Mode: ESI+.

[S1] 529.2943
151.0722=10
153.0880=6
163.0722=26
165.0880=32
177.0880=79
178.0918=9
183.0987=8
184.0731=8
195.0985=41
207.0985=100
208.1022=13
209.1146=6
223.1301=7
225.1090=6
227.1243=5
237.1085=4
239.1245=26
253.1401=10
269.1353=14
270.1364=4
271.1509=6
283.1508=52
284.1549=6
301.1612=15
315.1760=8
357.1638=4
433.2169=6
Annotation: Unknown. Retention time: 3.8 min.

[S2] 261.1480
81.0697=7 (C6H9+ (C10H12O3 lost))
93.0697=6 (C7H9+ (C9H12O3 lost))
95.0854=7 (C7H11+ (C9H10O3 lost))
105.0697=7 (C8H9+ (C8H12O3 lost))
107.0489=5 (C7H7O+ (C9H14O2 lost))
107.0853=12 (C8H11+ (C8H10O3 lost))
131.0853=4 (C10H11+ (C6H10O3 lost))
145.1009=6 (C11H13+ (C5H8O3 lost))
147.0800=3 (C10H11O+ (C6H10O2 lost))
153.0907=4 (C9H13O2+ (C7H8O lost))
155.0852=8 (C12H11+ (C4H10O3 lost))
159.0801=10 (C11H11O+ (C5H10O2 lost))
159.1164=5 (C12H15+ (C4H6O3 lost))
171.1164=4 (C13H15+ (C3H6O3 lost))
173.0958=4 (C12H13O+ (C4H8O2 lost))
173.1321=12 (C13H17+ (C3H4O3 lost))
177.0905=4 (C11H13O2+ (C5H8O lost))
187.1478=16 (C14H19+ (C2H2O3 lost))
197.1321=66 (C15H17+ (CH2O2 + H2O lost))
198.1353=5
199.1113=8 (C14H15O+ (C2H6O2 lost))
201.1270=3 (C14H17O+ (C2H4O2 lost))
215.1426=69 (C15H19O+ (CH2O2 lost))
216.1463=5
225.1273=7 (C16H17O+ (2 H2O lost))
233.1527=4 (C15H21O2+ (CO lost))
243.1374=20 (C16H19O2+ (H2O lost))
261.1479=100 (C16H21O3+ precursor)
Annotation: C16H21O3+; most likely C16H20O3 as [M+H]+. No structure assigned. Retention time: 3.8 min.

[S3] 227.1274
139.0387=17 (C7H7O3+ (C5H12O lost))
139.0750=17 (C8H11O2+ (C4H8O2 lost))
167.0699=20 (C9H11O3+ (C3H8O lost))
168.0776=5
209.1167=100 (C12H17O3+ (H2O lost))
210.1201=7
227.1272=23 (C12H19O4+ precursor)
Annotation: Composition C12H19O4+; not identified further. Class: Pyrans. Retention time: 3.6 min.

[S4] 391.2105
57.0701=11 (C4H9+)
71.0854=15 (C5H11+)
86.0962=6
95.0490=5 (C6H7O+)
97.0646=18 (C6H9O+)
107.0853=5 (C8H11+)
109.1009=5 (C8H13+)
120.0805=5
135.0438=5 (C8H7O2+)
147.0800=5 (C10H11O+)
149.0230=100 (C8H5O3+)
151.0386=27 (C8H7O3+)
161.0956=6 (C11H13O+)
167.0335=12 (C8H7O4+)
175.1113=7 (C12H15O+)
191.0698=7 (C11H11O3+)
201.0907=6 (C13H13O2+ (C9H18O4 lost))
215.1060=6 (C14H15O2+ (C8H16O4 lost))
219.1011=9 (C13H15O3+ (C9H16O3 lost))
229.0854=20 (C14H13O3+ (C8H18O3 lost))
247.0957=5 (C14H15O4+ (C8H16O2 lost))
259.1323=6 (C16H19O3+ (C6H12O3 lost))
271.1322=14 (C17H19O3+ (C5H12O3 lost))
289.1428=11 (C17H21O4+ (C5H10O2 lost))
337.1789=29 (C22H25O3+ (3 H2O lost))
355.1897=22 (C22H27O4+ (2 H2O lost))
373.2023=5
391.2076=18 (C22H31O6+ precursor)
Annotation: Composition C22H31O6+; not identified further. Retention time: 3.7 min.

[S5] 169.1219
67.0542=8 (C5H7+ (C5H10O2 lost))
81.0697=12 (C6H9+ (C4H8O2 lost))
91.0540=13 (C7H7+ (C3H10O2 lost))
93.0697=8 (C7H9+ (C3H8O2 lost))
105.0697=16 (C8H9+ (C2H8O2 lost))
107.0853=28 (C8H11+ (C2H6O2 lost))
109.1010=54 (C8H13+ (C2H4O2 lost))
123.1166=9 (C9H15+ (CH2O2 lost))
133.1009=100
134.1042=8
151.1114=60 (C10H15O+ (H2O lost))
152.1148=4
169.1217=8 (C10H17O2+ precursor)
Annotation: Composition C10H17O2+; not identified further. Retention time: 3.6 min.

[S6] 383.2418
95.0489=18 (C6H7O+)
105.0697=10 (C8H9+)
107.0852=10 (C8H11+)
109.1009=22 (C8H13+)
119.0853=23 (C9H11+)
121.1009=34
123.0437=36 (C7H7O2+)
125.0958=10 (C8H13O+)
127.1114=9 (C8H15O+)
133.1008=12
141.0543=28 (C7H9O3+)
143.1063=11 (C8H15O2+)
145.1008=17 (C11H13+)
147.1164=27 (C11H15+)
187.1477=20 (C14H19+ (C7H16O6 lost))
189.1633=69 (C14H21+ (C7H14O6 lost))
207.1738=9 (C14H23O+ (C7H12O5 lost))
221.1165=22 (C13H17O3+ (C8H18O3 lost))
225.1268=12
231.1375=9
243.1373=17
249.1476=12 (C15H21O3+ (C6H14O3 lost))
293.1893=11 (C21H25O+ (H10O5 lost))
311.1996=27 (C21H27O2+ (H8O4 lost))
329.2101=100 (C21H29O3+ (3 H2O lost))
330.2135=15
347.2206=79 (C21H31O4+ (2 H2O lost))
348.2237=12
Annotation: Composition C21H35O6+; not identified further. Retention time: 3.6 min.

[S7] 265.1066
97.0282=5 (C5H5O2+ (C9H12O3 lost))
139.0387=11 (C7H7O3+ (C7H10O2 lost))
139.0750=7 (C8H11O2+ (C6H6O3 lost))
167.0699=8 (C9H11O3+ (C5H6O2 lost))
168.0777=100 (C9H12O3+•)
169.0811=5
203.1062=6 (C13H15O2+ (CH2O3 lost))
205.1219=5
247.1324=4
265.1064=75 (C14H17O5+ precursor)
Annotation: Composition C14H17O5+; not identified further. Class: Pyrans. Retention time: 3.7 min.

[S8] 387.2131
247.1664=69 (C14H24NaO2+ (C7H8O3 lost))
248.1697=7
339.0658=3
351.0644=5
387.2146=100 (C21H32NaO5+ precursor)
Annotation: C21H32NaO5+; most likely C21H32O5 as [M+Na]+. No structure assigned. Retention time: 3.6 min.
Ranked candidates for C21H32O5 [M+Na]+: Talarolutin B, CC1CC(=O)C2=C(O1)OC1(C)CCC3C(C)(C)C(O)CC(O)C3(C)C1C2: 21%; Tricycloalternarene 6a, CC(CCC(O)C(C)(C)O)C1=CCC2(C)OC3=C(CC12)C(=O)CCC3O: 11%; Tricycloalternarene E, CC(CO)CCCC(C)C1=CCC2(C)OC3=C(CC12O)C(=O)C(O)CC3: 11%; Tricycloalternarene 6b, CC(CCC(O)C(C)(C)O)C1=CCC2(C)OC3=C(CC12)C(=O)C(O)CC3: 8%; other: 49%

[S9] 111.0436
55.0544=26 (C4H7+ (C2O2 lost))
68.0495=3
83.0490=41 (C5H7O+ (CO lost))
87.0039=11
111.0438=100 (C6H7O2+ precursor)
Annotation: Composition C6H7O2+; not identified further. Retention time: 3.8 min.
Ranked candidates: 4-hydroxy-3-methoxycyclopent-2-en-1-one, COC1=CC(=O)CC1O as [M+H-H2O]+: 20%; Hydroquinone, Oc1ccc(O)cc1 as [M+H]+: 7%; other: 73%

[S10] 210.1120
150.0910=40 (C9H12NO+ (C2H4O2 lost))
164.1066=100 (C10H14NO+ (CH2O2 lost))
165.1100=6
182.1171=16 (C10H16NO2+ (CO lost))
Annotation: Composition C11H16NO3+; not identified further. Retention time: 3.8 min.

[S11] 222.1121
58.0653=14 (C3H8N+ (C9H8O3 lost))
67.0542=6 (C5H7+ (C7H9NO3 lost))
81.0697=7 (C6H9+ (C6H7NO3 lost))
82.0650=40 (C5H8N+ (C7H8O3 lost))
91.0540=8 (C7H7+ (C5H9NO3 lost))
93.0698=7 (C7H9+ (C5H7NO3 lost))
94.0650=13 (C6H8N+ (C6H8O3 lost))
95.0490=12 (C6H7O+ (C6H9NO2 lost))
105.0697=7 (C8H9+ (C4H7NO3 lost))
107.0853=6 (C8H11+ (C4H5NO3 lost))
110.0598=50 (C6H8NO+ (C6H8O2 lost))
111.0438=14 (C6H7O2+ (C6H9NO lost))
113.0595=19 (C6H9O2+ (C6H7NO lost))
119.0489=16 (C8H7O+ (C4H9NO2 lost))
119.0852=7 (C9H11+ (C3H5NO3 lost))
138.0547=97 (C7H8NO2+ (C5H8O lost))
145.0645=8 (C10H9O+ (C2H7NO2 lost))
147.1165=7 (C11H15+ (CHNO3 lost))
148.1116=33 (C10H14N+ (C2H2O3 lost))
159.1165=10
161.1323=11
176.1057=6 (C11H14NO+ (CH2O2 lost))
177.1266=9
178.1221=17 (C11H16NO+ (CO2 lost))
181.0853=13 (C10H13O3+ (C2H3N lost))
194.1172=100 (C11H16NO2+ (CO lost))
205.0855=12 (C12H13O3+ (NH3 lost))
222.1121=61 (C12H16NO3+ precursor)
Annotation: Composition C12H16NO3+; not identified further. Possibly formed in the source. Retention time: 3.8 min.

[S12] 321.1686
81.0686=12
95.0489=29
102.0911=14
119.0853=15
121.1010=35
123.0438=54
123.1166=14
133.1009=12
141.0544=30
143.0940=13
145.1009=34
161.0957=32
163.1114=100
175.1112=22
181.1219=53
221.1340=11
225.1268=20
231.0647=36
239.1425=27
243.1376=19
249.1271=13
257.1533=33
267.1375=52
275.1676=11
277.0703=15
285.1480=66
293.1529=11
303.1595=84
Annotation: Unknown. Retention time: 3.8 min.

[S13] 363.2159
81.0697=52 (C6H9+)
95.0490=36 (C6H7O+)
105.0696=24 (C8H9+)
107.0853=44 (C8H11+)
109.1011=30 (C8H13+)
119.0853=38 (C9H11+)
121.0645=55 (C8H9O+)
123.0439=41 (C7H7O2+)
125.0959=34 (C8H13O+)
129.0907=100 (C7H13O2+)
133.1010=35
140.0702=33
141.0542=31 (C7H9O3+)
145.1007=44 (C11H13+)
147.1164=35 (C11H15+)
159.1165=27 (C12H15+)
163.0726=49
173.1320=32 (C13H17+ (C8H14O5 lost))
175.0750=65 (C11H11O2+ (C10H20O3 lost))
187.1479=24 (C14H19+ (C7H12O5 lost))
191.1063=24 (C12H15O2+ (C9H16O3 lost))
203.1061=34 (C13H15O2+ (C8H16O3 lost))
209.1530=35 (C13H21O2+ (C8H10O3 lost))
221.1165=76 (C13H17O3+ (C8H14O2 lost))
259.1325=25 (C16H19O3+ (C5H12O2 lost))
327.1939=50 (C21H27O3+ (2 H2O lost))
345.2053=65 (C21H29O4+ (H2O lost))
363.2159=50 (C21H31O5+ precursor)
Annotation: Composition C21H31O5+; not identified further. Retention time: 3.6 min.

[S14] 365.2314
81.0697=11 (C6H9+)
95.0490=19 (C6H7O+)
95.0853=10 (C7H11+)
105.0697=10 (C8H9+)
107.0853=10 (C8H11+)
109.1010=26 (C8H13+)
119.0853=22 (C9H11+)
121.1009=26
123.0437=33 (C7H7O2+)
133.1010=14
141.0543=29 (C7H9O3+)
145.1009=17 (C11H13+)
147.1165=23 (C11H15+)
159.1163=9 (C12H15+)
187.1477=17 (C14H19+ (C7H14O5 lost))
189.1634=54 (C14H21+ (C7H12O5 lost))
203.1064=12 (C13H15O2+ (C8H18O3 lost))
221.1167=33 (C13H17O3+ (C8H16O2 lost))
225.1269=10
231.1374=9 (C15H19O2+ (C6H14O3 lost))
243.1374=15
249.1476=9 (C15H21O3+ (C6H12O2 lost))
293.1891=13 (C21H25O+ (H8O4 lost))
311.1998=29 (C21H27O2+ (3 H2O lost))
329.2102=100 (C21H29O3+ (2 H2O lost))
330.2133=15
347.2205=58 (C21H31O4+ (H2O lost))
348.2239=9
Annotation: Composition C21H33O5+; not identified further. Retention time: 3.8 min.

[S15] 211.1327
57.0337=12 (C3H5O+ (C9H14O2 lost))
57.0701=23 (C4H9+ (C8H10O3 lost))
93.0697=14 (C7H9+ (C5H10O3 lost))
95.0853=5 (C7H11+ (C5H8O3 lost))
107.0853=24 (C8H11+ (C4H8O3 lost))
109.0646=8 (C7H9O+ (C5H10O2 lost))
111.0802=20 (C7H11O+ (C5H8O2 lost))
119.0853=9 (C9H11+ (C3H8O3 lost))
125.0958=19 (C8H13O+ (C4H6O2 lost))
133.1009=15
135.1165=5 (C10H15+ (C2H4O3 lost))
149.0594=5 (C9H9O2+ (C3H10O lost))
149.0958=6 (C10H13O+ (C2H6O2 lost))
167.1063=100 (C10H15O2+ (C2H4O lost))
168.1098=7
170.0810=6
175.1478=22
183.1130=5
193.1214=4 (C12H17O2+ (H2O lost))
Annotation: Composition C12H19O3+; not identified further. Retention time: 3.7 min.

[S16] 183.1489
57.0700=22 (C4H9+ (C6H10N2O lost))
72.0807=100 (C4H10N+ (C6H9NO lost))
83.0489=6 (C5H7O+ (C5H12N2 lost))
100.0755=61 (C5H10NO+ (C5H9N lost))
113.9634=8
125.0594=5
131.9740=4
139.0750=6
156.1380=14 (C9H18NO+ (HCN lost))
Annotation: Composition C10H19N2O+; not identified further. Retention time: 3.7 min.

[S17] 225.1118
85.0646=4 (C5H9O+ (C7H8O3 lost))
105.0697=3 (C8H9+ (C4H8O4 lost))
107.0852=2 (C8H11+ (C4H6O4 lost))
109.0646=5 (C7H9O+ (C5H8O3 lost))
111.0801=2 (C7H11O+ (C5H6O3 lost))
113.0594=41 (C6H9O2+ (C6H8O2 lost))
119.0852=2 (C9H11+ (C3H6O4 lost))
123.0800=4 (C8H11O+ (C4H6O3 lost))
137.0594=3 (C8H9O2+ (C4H8O2 lost))
137.0958=4 (C9H13O+ (C3H4O3 lost))
139.0751=14 (C8H11O2+ (C4H6O2 lost))
147.0801=3 (C10H11O+ (C2H6O3 lost))
149.0958=2 (C10H13O+ (C2H4O3 lost))
151.0750=2 (C9H11O2+ (C3H6O2 lost))
152.0829=4 (C9H12O2+•)
163.0723=2
165.0907=17 (C10H13O2+ (C2H4O2 lost))
167.0699=7 (C9H11O3+ (C3H6O lost))
175.0751=2 (C11H11O2+ (CH6O2 lost))
179.1062=11 (C11H15O2+ (CH2O2 lost))
183.1013=3 (C10H15O3+ (C2H2O lost))
184.0963=5
185.0706=4
193.0858=2 (C11H13O3+ (CH4O lost))
207.1011=16 (C12H15O3+ (H2O lost))
225.1116=100 (C12H17O4+ precursor)
Annotation: Composition C12H17O4+; not identified further. Retention time: 3.8 min.

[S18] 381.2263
81.0697=21 (C6H9+)
95.0490=14 (C6H7O+)
107.0854=15 (C8H11+)
109.1009=11 (C8H13+)
119.0854=12 (C9H11+)
121.1008=15
123.0438=17 (C7H7O2+)
123.1166=13 (C9H15+)
125.0958=11 (C8H13O+)
129.0907=18 (C7H13O2+)
133.1010=14
141.0544=19 (C7H9O3+)
145.1009=26 (C11H13+)
147.1165=10 (C11H15+)
159.1165=18 (C12H15+)
175.1113=10 (C12H15O+)
185.0959=16 (C13H13O+ (C8H20O5 lost))
187.1479=23 (C14H19+ (C7H14O6 lost))
203.1063=26 (C13H15O2+ (C8H18O4 lost))
205.1584=19 (C14H21O+ (C7H12O5 lost))
213.1268=10
221.1164=100 (C13H17O3+ (C8H16O3 lost))
259.1325=13
309.1844=12 (C21H25O2+ (H8O4 lost))
327.1943=30 (C21H27O3+ (3 H2O lost))
345.2050=40 (C21H29O4+ (2 H2O lost))
363.2149=22 (C21H31O5+ (H2O lost))
381.2270=12 (C21H33O6+ precursor)
Annotation: Composition C21H33O6+; not identified further. Retention time: 3.7 min.

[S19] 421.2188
165.0878=1 (C8H14NaO2+)
263.1613=1 (C14H24NaO3+ (C7H10O4 lost))
281.1720=2 (C14H26NaO4+ (C7H8O3 lost))
331.1884=1 (C18H28NaO4+ (C3H6O3 lost))
375.2130=4 (C20H32NaO5+ (CH2O2 lost))
385.1997=1
403.2083=19 (C21H32NaO6+ (H2O lost))
404.2100=3
421.2199=100 (C21H34NaO7+ precursor)
Annotation: C21H34NaO7+; most likely C21H34O7 as [M+Na]+. No structure assigned. Retention time: 3.5 min.

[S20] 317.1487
120.0806=15 (C8H10N+ (C9H11NO4 lost))
148.0754=100 (C9H10NO+ (C8H11NO3 lost))
149.0788=5
299.1382=14 (C17H19N2O3+ (H2O lost))
Annotation: Tentative composition C17H21N2O4+. Retention time: 3.9 min.

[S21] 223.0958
91.0540=9 (C7H7+ (C5H8O4 lost))
107.0853=6 (C8H11+ (C4H4O4 lost))
111.0438=100 (C6H7O2+ (C6H8O2 lost))
117.0696=7 (C9H9+ (C3H6O4 lost))
119.0853=16 (C9H11+ (C3H4O4 lost))
120.0807=5
121.0645=5 (C8H9O+ (C4H6O3 lost))
127.0387=5 (C6H7O3+ (C6H8O lost))
135.0438=13 (C8H7O2+ (C4H8O2 lost))
145.0645=55 (C10H9O+ (C2H6O3 lost))
147.0801=31 (C10H11O+ (C2H4O3 lost))
149.0958=6 (C10H13O+ (C2H2O3 lost))
151.1114=4 (C10H15O+ (C2O3 lost))
153.0906=12 (C9H13O2+ (C3H2O2 lost))
159.9689=5
162.0909=21
163.0747=14 (C10H11O2+ (C2H4O2 lost))
165.0881=5
173.0594=25 (C11H9O2+ (CH6O2 lost))
177.0906=21 (C11H13O2+ (CH2O2 lost))
179.1062=29 (C11H15O2+ (CO2 lost))
181.0503=5
181.0855=41 (C10H13O3+ (C2H2O lost))
191.0698=41 (C11H11O3+ (CH4O lost))
204.1014=6
205.0856=59 (C12H13O3+ (H2O lost))
205.1348=5
223.0958=63 (C12H15O4+ precursor)
Annotation: Composition C12H15O4+; not identified further. Retention time: 3.6 min.

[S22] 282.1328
93.0697=5 (C7H9+ (C7H11NO5 lost))
139.0387=11 (C7H7O3+ (C7H13NO2 lost))
139.0751=12 (C8H11O2+ (C6H9NO3 lost))
159.1165=5 (C12H15+ (C2H5NO5 lost))
168.0777=43 (C9H12O3+•)
265.1065=100 (C14H17O5+ (NH3 lost))
266.1097=9
Annotation: C14H20NO5+; most likely C14H16O5 as [M+NH4]+. No structure assigned. Retention time: 3.7 min.
Ranked candidates for C14H16O5 [M+NH4]+: COc1cc(C(C)C2OC(=O)C=C2C)oc(=O)c1C: 48%; Infectopyrone, COc1cc(C(C)=CC(C)=CC(=O)O)oc(=O)c1C: 3%; other: 49%

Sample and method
Organism or sample type: Alternaria
Mass spectrometer: Q Exactive
Material: fungal culture extract
Time: 3 weeks
Extract: ethyl acetate
Method: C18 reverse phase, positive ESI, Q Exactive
Data set: Chemical and Genetic Fungal Diversity
Keywords: LCMS, ALTERNARIA
